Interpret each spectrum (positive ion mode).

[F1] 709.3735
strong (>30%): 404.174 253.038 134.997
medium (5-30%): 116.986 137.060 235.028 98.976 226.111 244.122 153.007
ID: Unassigned. Energy setting: 27.5.

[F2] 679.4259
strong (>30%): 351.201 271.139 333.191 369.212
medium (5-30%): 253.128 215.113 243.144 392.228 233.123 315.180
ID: Not annotated. Energy setting: 27.5.

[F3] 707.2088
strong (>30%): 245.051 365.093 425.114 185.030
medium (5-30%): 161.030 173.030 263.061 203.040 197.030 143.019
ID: No annotation. Energy setting: 27.5.

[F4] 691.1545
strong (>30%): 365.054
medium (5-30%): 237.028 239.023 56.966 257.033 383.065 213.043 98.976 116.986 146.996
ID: Unknown. Energy setting: 27.5.

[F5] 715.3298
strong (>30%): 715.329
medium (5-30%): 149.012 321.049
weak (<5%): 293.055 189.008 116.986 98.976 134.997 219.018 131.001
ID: No confident match or formula. Energy setting: 27.5.

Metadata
Source given for the study: Taraxacum mongolicum
Instrument: Q Exactive
Title: Reference metabolome of Taraxacum mongolicum, several tissues, redundant spectra removed
